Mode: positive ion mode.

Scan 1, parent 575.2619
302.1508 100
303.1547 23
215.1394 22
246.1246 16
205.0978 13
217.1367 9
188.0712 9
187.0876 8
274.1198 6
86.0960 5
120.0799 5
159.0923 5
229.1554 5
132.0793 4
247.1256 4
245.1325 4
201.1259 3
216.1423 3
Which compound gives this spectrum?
The ion is C30H35N6O6+. Elutes at 265 s.
Peaks:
86.0960 C5H12N+
120.0799 C8H10N+
159.0923 C10H11N2+
188.0712 C11H10NO2+
205.0978 C11H13N2O2+
215.1394 C10H19N2O3+
229.1554 C11H21N2O3+

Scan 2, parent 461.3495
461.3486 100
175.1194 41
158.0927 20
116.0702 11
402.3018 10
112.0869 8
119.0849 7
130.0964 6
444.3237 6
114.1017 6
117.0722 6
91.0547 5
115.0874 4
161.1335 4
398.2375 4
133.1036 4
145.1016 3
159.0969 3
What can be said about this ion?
C26H44N4O3, [M+H]+: FA 20:4 amide of arginine or an isomer (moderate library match). The chain is known only by its carbons and double bonds. Elutes at 356 s.
Peaks:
91.0547 C7H7+
112.0869 C5H10N3+
114.1017 C5H12N3+
115.0874 C5H11N2O+
116.0702 C5H10NO2+
119.0849 C9H11+
130.0964 C5H12N3O+
145.1016 C11H13+
158.0927 C6H12N3O2+
175.1194 C6H15N4O2+
402.3018 C25H40NO3+ loss of CH5N3
444.3237 C26H42N3O3+ loss of NH3
461.3486 C26H45N4O3+ (precursor)

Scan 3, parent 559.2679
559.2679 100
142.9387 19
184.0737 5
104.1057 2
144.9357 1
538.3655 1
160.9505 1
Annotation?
Unassigned. Elutes at 344 s.

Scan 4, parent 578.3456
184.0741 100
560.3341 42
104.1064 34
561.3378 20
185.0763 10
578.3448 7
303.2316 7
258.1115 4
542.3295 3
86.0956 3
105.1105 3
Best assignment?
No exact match. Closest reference: LPC 18:2 ([M+H]+ 520.3398), shifted by +58.0055 (+C2H2O2). Formula C28H52NO9P, [M+H]+. The formula is firmer than the structure. Elutes at 297 s.
Peaks:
86.0956 C5H12N+
104.1064 C5H14NO+
184.0741 C5H15NO4P+
560.3341 C28H51NO8P+ loss of H2O
578.3448 C28H53NO9P+ (precursor)

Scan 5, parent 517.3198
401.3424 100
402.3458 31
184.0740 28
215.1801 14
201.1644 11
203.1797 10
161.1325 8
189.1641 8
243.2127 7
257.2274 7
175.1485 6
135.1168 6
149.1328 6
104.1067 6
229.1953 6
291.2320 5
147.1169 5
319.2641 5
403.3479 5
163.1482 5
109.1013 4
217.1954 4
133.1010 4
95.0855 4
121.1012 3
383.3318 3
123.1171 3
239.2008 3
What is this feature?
C27H49O7S+; most likely C27H48O7S as [M+H]+. No structure assigned. Class: Steroids and steroid derivatives. Elutes at 363 s.
Peaks:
109.1013 C8H13+
135.1168 C10H15+
147.1169 C11H15+
149.1328 C11H17+
161.1325 C12H17+
163.1482 C12H19+
175.1485 C13H19+
189.1641 C14H21+
201.1644 C15H21+
203.1797 C15H23+
215.1801 C16H23+
229.1953 C17H25+
243.2127 C15H31S+
257.2274 C19H29+
291.2320 C19H31O2+
319.2641 C21H35O2+ loss of C6H14O5S
401.3424 C24H49O2S+ loss of C3O5
Possible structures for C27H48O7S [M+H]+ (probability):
CC(CO)CCCC(C)C1CCC2C3C(O)CC4C(O)C(OS(=O)(=O)O)CCC4(C)C3CCC12C: 7%
CC(CCCC(CO)COS(=O)(=O)O)C1CCC2C3C(O)CC4CC(O)CCC4(C)C3CCC12C (in silico): 7%
CC(CCCC(C)C1CCC2C3C(O)CC4C(O)C(O)CCC4(C)C3CCC12C)COS(=O)(=O)O: 5%
not listed: 81%

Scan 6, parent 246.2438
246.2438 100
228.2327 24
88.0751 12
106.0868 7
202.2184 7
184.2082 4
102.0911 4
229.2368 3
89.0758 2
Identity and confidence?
The ion is C14H32NO2+. Class: Fatty Acyls. Elutes at 292 s.
Peaks:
228.2327 C14H30NO+ loss of H2O
246.2438 C14H32NO2+ (precursor)

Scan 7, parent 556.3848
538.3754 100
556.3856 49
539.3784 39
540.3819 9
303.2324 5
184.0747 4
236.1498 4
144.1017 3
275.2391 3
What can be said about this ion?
Best ion formula, uncertain: C30H54NO8+. Elutes at 306 s.
Peaks:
303.2324 C20H31O2+
538.3754 C30H52NO7+ loss of H2O
556.3856 C30H54NO8+ (precursor)

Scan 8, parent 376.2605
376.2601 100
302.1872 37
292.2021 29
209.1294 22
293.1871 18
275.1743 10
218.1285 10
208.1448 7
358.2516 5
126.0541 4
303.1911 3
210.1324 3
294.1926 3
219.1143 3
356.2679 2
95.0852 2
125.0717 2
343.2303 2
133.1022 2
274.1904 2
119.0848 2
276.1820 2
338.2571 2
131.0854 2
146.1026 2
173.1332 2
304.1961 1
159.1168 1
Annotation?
The ion is C21H34N3O3+. Class: Benzene and substituted derivatives. Elutes at 360 s.
Peaks:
95.0852 C7H11+
119.0848 C9H11+
125.0717 C6H9N2O+
126.0541 C6H8NO2+
131.0854 C10H11+
173.1332 C13H17+
208.1448 C11H18N3O+ loss of C10H16O2
209.1294 C11H17N2O2+ loss of C10H17NO
218.1285 C12H16N3O+ loss of C9H18O2
274.1904 C16H24N3O+ loss of C5H10O2
275.1743 C16H23N2O2+ loss of C5H11NO
292.2021 C16H26N3O2+ loss of C5H8O
293.1871 C16H25N2O3+ loss of C5H9N
376.2601 C21H34N3O3+ (precursor)

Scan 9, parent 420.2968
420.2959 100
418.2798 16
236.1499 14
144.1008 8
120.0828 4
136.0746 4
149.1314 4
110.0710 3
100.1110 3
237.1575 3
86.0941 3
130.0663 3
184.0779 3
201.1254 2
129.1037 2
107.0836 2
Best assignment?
No annotation. Elutes at 272 s.

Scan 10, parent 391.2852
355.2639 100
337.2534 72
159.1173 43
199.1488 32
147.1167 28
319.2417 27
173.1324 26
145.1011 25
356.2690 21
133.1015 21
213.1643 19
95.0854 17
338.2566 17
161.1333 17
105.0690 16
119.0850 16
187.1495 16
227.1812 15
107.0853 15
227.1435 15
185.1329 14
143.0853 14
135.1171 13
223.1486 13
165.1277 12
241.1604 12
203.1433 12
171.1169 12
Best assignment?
C24H39O4+; most likely C24H38O4 as [M+H]+. No structure assigned. Elutes at 356 s.
Peaks:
95.0854 C7H11+
105.0690 C8H9+
107.0853 C8H11+
119.0850 C9H11+
133.1015 C10H13+
135.1171 C10H15+
143.0853 C11H11+
145.1011 C11H13+
147.1167 C11H15+
159.1173 C12H15+
161.1333 C12H17+
165.1277 C11H17O+
171.1169 C13H15+
173.1324 C13H17+
185.1329 C14H17+
199.1488 C15H19+ loss of C9H20O4
203.1433 C14H19O+ loss of C10H20O3
213.1643 C16H21+ loss of C8H18O4
319.2417 C24H31+ loss of H8O4
337.2534 C24H33O+ loss of 3 H2O
355.2639 C24H35O2+ loss of 2 H2O
Possible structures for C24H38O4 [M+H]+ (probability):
3beta,6beta-Dihydroxychol-4-en-24-oic Acid, CC(CCC(=O)O)C1CCC2C3CC(O)C4=CC(O)CCC4(C)C3CCC12C: 6%
3beta,7beta-Dihydroxychol-5-en-24-oic Acid, CC(CCC(=O)O)C1CCC2C3C(O)C=C4CC(O)CCC4(C)C3CCC12C: 6%
not listed: 88%

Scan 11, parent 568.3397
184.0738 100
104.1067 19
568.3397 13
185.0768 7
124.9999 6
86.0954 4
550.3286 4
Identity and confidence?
LPC 22:6, C30H50NO7P, [M+H]+; lysophosphatidylcholine by its class-specific fragments. The chain is known only by its carbons and double bonds. Elutes at 381 s.
Peaks:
86.0954 C5H12N+
104.1067 C5H14NO+
124.9999 C2H6O4P+
184.0738 C5H15NO4P+
568.3397 C30H51NO7P+ (precursor)

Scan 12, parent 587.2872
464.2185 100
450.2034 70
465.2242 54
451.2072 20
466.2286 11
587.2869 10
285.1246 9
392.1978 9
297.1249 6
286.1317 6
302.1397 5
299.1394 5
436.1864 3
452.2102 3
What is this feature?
C33H39N4O6+; most likely C33H38N4O6 as [M+H]+. No structure assigned. Elutes at 297 s.
Peaks:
285.1246 C16H17N2O3+
299.1394 C17H19N2O3+
302.1397 C17H20NO4+
464.2185 C26H30N3O5+ loss of C7H9NO
465.2242 C26H31N3O5+•
587.2869 C33H39N4O6+ (precursor)
Possible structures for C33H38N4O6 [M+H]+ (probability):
C=CC1=C(C)C(Cc2[nH]c(C=c3[nH]c(=CC4=NC(=O)C(C)C4=CC)c(C)c3CCC(=O)O)c(CCC(=O)O)c2C)NC1=O: 30%
not listed: 70%

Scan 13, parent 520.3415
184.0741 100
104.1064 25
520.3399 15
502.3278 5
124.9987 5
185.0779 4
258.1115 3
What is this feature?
Fragments are those of a lysophosphatidylcholine. Mass fits LPC 18:2, C26H50NO7P, as [M+H]+. Double-bond position and branching are not determined. Elutes at 380 s.
Peaks:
104.1064 C5H14NO+
184.0741 C5H15NO4P+
502.3278 C26H49NO6P+ loss of H2O
520.3399 C26H51NO7P+ (precursor)

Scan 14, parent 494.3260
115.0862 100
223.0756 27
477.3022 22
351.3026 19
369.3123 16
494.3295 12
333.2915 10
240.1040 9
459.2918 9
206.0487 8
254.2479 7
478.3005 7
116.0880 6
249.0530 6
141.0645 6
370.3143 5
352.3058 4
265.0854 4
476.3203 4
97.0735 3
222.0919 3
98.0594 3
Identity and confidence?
C23H48N3O6S+; most likely C23H47N3O6S as [M+H]+. No structure assigned. Class: Carboxylic acids and derivatives. Elutes at 341 s.
Peaks:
115.0862 C5H11N2O+
206.0487 C7H12NO4S+
240.1040 C12H18NO2S+
249.0530 C8H13N2O5S+
254.2479 C16H32NO+
369.3123 C21H41N2O3+ loss of C2H7NO3S
494.3295 C23H48N3O6S+ (precursor)
Possible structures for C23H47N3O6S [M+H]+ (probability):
CCCCCCCCCCCCCC(O)CC(=O)NC(CCCN)C(=O)NCCS(=O)(=O)O (in silico): 21%
not listed: 79%

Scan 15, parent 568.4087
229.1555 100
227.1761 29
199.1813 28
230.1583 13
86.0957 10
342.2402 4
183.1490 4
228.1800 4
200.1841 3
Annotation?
C29H54N5O6+; most likely C29H53N5O6 as [M+H]+. No structure assigned. Elutes at 280 s.
Peaks:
86.0957 C5H12N+
199.1813 C11H23N2O+
227.1761 C12H23N2O2+
229.1555 C11H21N2O3+

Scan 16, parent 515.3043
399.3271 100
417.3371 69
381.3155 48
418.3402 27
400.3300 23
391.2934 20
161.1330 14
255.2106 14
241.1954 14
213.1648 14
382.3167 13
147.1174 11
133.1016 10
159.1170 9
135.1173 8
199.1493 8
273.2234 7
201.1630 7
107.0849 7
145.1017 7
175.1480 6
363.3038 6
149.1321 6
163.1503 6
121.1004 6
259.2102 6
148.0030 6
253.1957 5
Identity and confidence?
The ion is C27H47O7S+. Class: Steroids and steroid derivatives. Elutes at 345 s.
Peaks:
107.0849 C8H11+
121.1004 C9H13+
133.1016 C10H13+
135.1173 C10H15+
145.1017 C11H13+
147.1174 C11H15+
149.1321 C11H17+
159.1170 C12H15+
161.1330 C12H17+
175.1480 C13H19+
201.1630 C15H21+
241.1954 C18H25+
253.1957 C19H25+
255.2106 C19H27+
259.2102 C15H31OS+
273.2234 C16H33OS+
399.3271 C24H47O2S+ loss of C3O5
417.3371 C27H45O3+ loss of H2O4S

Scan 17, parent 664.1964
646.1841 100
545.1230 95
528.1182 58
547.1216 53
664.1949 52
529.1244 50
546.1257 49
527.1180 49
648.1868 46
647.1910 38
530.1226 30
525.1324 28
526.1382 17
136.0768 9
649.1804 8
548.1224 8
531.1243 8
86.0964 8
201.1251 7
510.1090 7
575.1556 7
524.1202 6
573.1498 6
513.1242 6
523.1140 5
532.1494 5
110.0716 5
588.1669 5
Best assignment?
Ion C34H27FN7O7+; neutral C34H26FN7O7, RDBE 25; structure open. Elutes at 294 s.
Peaks:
86.0964 C5H12N+
136.0768 C5H11FNO2+
523.1140 C27H16FN6O5+ loss of C7H11NO2
524.1202 C27H18N5O7+ loss of C7H9FN2
547.1216 C30H19N4O7+ loss of C4H8FN3
575.1556 C32H23N4O7+ loss of C2H4FN3
588.1669 C33H23FN5O5+ loss of CH4N2O2
646.1841 C34H25FN7O6+ loss of H2O
647.1910 C34H26FN7O6+•
664.1949 C34H27FN7O7+ (precursor)

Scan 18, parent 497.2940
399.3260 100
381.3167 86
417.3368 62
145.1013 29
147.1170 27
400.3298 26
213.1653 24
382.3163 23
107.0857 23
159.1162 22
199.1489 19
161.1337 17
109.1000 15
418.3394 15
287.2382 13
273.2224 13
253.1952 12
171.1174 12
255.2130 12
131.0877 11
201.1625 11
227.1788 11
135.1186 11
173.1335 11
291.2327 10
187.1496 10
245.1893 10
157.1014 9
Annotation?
The ion is C27H45O6S+. Class: Steroids and steroid derivatives. Elutes at 333 s.
Peaks:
107.0857 C8H11+
145.1013 C11H13+
147.1170 C11H15+
157.1014 C12H13+
159.1162 C12H15+
171.1174 C13H15+
199.1489 C15H19+
227.1788 C17H23+
245.1893 C17H25O+
253.1952 C19H25+
255.2130 C16H31S+
273.2224 C19H29O+
287.2382 C20H31O+
291.2327 C19H31O2+
381.3167 C24H45OS+ loss of C3O5
399.3260 C27H43O2+ loss of H2O4S
417.3368 C27H45O3+ loss of SO3

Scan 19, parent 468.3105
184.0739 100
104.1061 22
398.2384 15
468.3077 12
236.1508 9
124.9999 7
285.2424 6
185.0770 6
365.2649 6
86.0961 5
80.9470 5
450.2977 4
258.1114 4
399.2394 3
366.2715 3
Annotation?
lysophosphatidylcholine; LPC 14:0; C22H46NO7P; [M+H]+. The spectrum gives chain length, not branching or attachment site. Elutes at 360 s.
Peaks:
86.0961 C5H12N+
104.1061 C5H14NO+
124.9999 C2H6O4P+
184.0739 C5H15NO4P+
285.2424 C17H33O3+ loss of C5H14NO4P
468.3077 C22H47NO7P+ (precursor)

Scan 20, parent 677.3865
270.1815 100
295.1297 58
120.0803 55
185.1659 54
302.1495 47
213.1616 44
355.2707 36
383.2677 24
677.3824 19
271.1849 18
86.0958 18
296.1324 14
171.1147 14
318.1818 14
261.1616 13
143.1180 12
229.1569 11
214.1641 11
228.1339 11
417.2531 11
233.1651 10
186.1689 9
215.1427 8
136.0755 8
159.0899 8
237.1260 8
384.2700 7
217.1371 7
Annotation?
C33H53N6O9+; most likely C33H52N6O9 as [M+H]+. No structure assigned. Elutes at 265 s.
Peaks:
86.0958 C5H12N+
120.0803 C8H10N+
136.0755 C8H10NO+
143.1180 C7H15N2O+
215.1427 C15H19O+
228.1339 C10H18N3O3+
229.1569 C14H19N3+•
233.1651 C14H21N2O+
270.1815 C13H24N3O3+
302.1495 C16H20N3O3+
318.1818 C17H24N3O3+
355.2707 C18H35N4O3+
417.2531 C15H37N4O9+
677.3824 C33H53N6O9+ (precursor)

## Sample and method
Organism or sample type: Kyphosus vaigiensis
MS platform: maXis
Preparation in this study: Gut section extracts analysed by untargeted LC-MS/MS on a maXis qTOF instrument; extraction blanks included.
This injection: setting: farmed; treatment: mixed Sargassum and Gracilaria diet; material: gut (foregut or midgut)
Project: Kyphosid gut samples from Kona monodiet trials Feb 2020
